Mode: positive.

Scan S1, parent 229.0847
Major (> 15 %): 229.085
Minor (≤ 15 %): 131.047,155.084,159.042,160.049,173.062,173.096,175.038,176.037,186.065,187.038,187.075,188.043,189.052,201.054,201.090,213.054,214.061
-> Likely formula C14H12O3 ([M+H]+, ion C14H13O3+). Estimated probability 0.96. Retention 6.0 min.
Peak formulas, by exact mass: 229.085 C14H13O3+ precursor | 213.054 C13H9O3+ (CH4 lost) | 201.090 C13H13O2+ (CO lost) | 201.054 C12H9O3+ (C2H4 lost) | 189.052 C11H9O3+ (C3H4 lost) | 187.075 C12H11O2+ (C2H2O lost) | 187.038 C11H7O3+ (C3H6 lost) | 175.038 C10H7O3+ (C4H6 lost) | 173.096 C12H13O+ (C2O2 lost) | 159.042 C10H7O2+ (C4H6O lost) | 155.084 C12H11+ (C2H2O3 lost) | 131.047 C9H7O+ (C5H6O2 lost)
Structure candidates for C14H12O3 [M+H]+, most likely first: Seselin, CC1(C)C=Cc2c(ccc3ccc(=O)oc23)O1, p=0.19 | Xanthyletin, CC1(C)C=Cc2cc3ccc(=O)oc3cc2O1, p=0.11 | other, p=0.70

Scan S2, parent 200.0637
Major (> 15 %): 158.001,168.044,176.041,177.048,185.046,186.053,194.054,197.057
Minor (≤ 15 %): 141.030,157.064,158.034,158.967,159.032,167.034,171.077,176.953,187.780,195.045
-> No confident match or formula. Retention 6.1 min.

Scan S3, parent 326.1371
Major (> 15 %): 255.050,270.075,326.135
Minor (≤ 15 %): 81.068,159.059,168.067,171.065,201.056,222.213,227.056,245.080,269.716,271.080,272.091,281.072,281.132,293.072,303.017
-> Composition C19H20NO4+; not identified further. Estimated probability 1.00. Retention 6.2 min.
Peak formulas, by exact mass: 326.135 C19H20NO4+ precursor | 270.075 C15H12NO4+ (C4H8 lost)
Structure candidates for C19H19NO4 [M+H]+, most likely first: Junosine, CC(C)=CCc1c(O)cc2c(c1O)c(=O)c1cccc(O)c1n2C, p=0.22 | Buxifoliadine C, COc1cc2[nH]c3c(O)cccc3c(=O)c2c(O)c1CC=C(C)C, p=0.10 | Glycocitrine-I, CC(C)=CCc1c(O)cc(O)c2c(=O)c3cccc(O)c3n(C)c12, p=0.06 | other, p=0.62

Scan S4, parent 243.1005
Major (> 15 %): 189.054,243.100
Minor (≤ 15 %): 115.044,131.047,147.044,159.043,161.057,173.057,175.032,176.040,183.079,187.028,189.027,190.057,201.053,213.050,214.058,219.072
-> Composition C15H15O3+; not identified further. Estimated probability 1.00. Retention 6.4 min.
Peak formulas, by exact mass: 243.100 C15H15O3+ precursor | 201.053 C12H9O3+ (C3H6 lost) | 189.054 C11H9O3+ (C4H6 lost) | 183.079 C13H11O+ (C2H4O2 lost) | 159.043 C10H7O2+ (C5H8O lost) | 147.044 C9H7O2+ (C6H8O lost) | 131.047 C9H7O+

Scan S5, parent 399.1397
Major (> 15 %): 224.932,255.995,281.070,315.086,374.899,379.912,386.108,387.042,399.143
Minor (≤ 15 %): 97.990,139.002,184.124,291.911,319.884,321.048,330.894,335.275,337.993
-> Not annotated. Retention 6.4 min.

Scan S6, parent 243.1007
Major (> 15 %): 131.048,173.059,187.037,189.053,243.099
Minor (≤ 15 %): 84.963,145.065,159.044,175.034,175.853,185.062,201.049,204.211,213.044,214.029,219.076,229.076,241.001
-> Composition C15H15O3+; not identified further. Estimated probability 0.99. Retention 6.7 min.
Peak formulas, by exact mass: 243.099 C15H15O3+ precursor | 189.053 C11H9O3+ (C4H6 lost) | 187.037 C11H7O3+ (C4H8 lost) | 173.059 C11H9O2+ (C4H6O lost) | 145.065 C10H9O+ (C5H6O2 lost) | 131.048 C9H7O+
Structure candidates for C15H16O4 [M+H-H2O]+, most likely first: Auraptenol, C=C(C)C(O)Cc1c(OC)ccc2ccc(=O)oc12, p=0.21 | other, p=0.79

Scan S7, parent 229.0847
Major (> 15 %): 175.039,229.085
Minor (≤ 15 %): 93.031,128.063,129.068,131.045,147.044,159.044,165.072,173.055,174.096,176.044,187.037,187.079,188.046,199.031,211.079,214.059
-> Likely formula C14H12O3 ([M+H]+, ion C14H13O3+). Estimated probability 0.93. Retention 7.1 min.
Peak formulas, by exact mass: 229.085 C14H13O3+ precursor | 187.037 C11H7O3+ (C3H6 lost) | 175.039 C10H7O3+ (C4H6 lost) | 159.044 C10H7O2+ (C4H6O lost) | 147.044 C9H7O2+ (C5H6O lost) | 129.068 C10H9+
Structure candidates for C14H12O3 [M+H]+, most likely first: Seselin, CC1(C)C=Cc2c(ccc3ccc(=O)oc23)O1, p=0.19 | Xanthyletin, CC1(C)C=Cc2cc3ccc(=O)oc3cc2O1, p=0.11 | other, p=0.70

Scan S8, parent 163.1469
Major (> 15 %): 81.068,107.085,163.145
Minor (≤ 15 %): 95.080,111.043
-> Composition C12H19+; not identified further. Estimated probability 1.00. Retention 7.4 min.
Peak formulas, by exact mass: 163.145 C12H19+ precursor | 107.085 C8H11+ (C4H8 lost) | 81.068 C6H9+ (C6H10 lost)

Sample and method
Sample origin: Citrus sinensis
MS platform: maXis 4G
Preparation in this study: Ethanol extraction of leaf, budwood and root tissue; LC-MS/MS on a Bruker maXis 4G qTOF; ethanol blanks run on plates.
Sample: setting: orchard grove; extract: ethanol; disease rating: 3; strain: Valencia scion; material: Budwood; genotype: rootstock Swingle
Data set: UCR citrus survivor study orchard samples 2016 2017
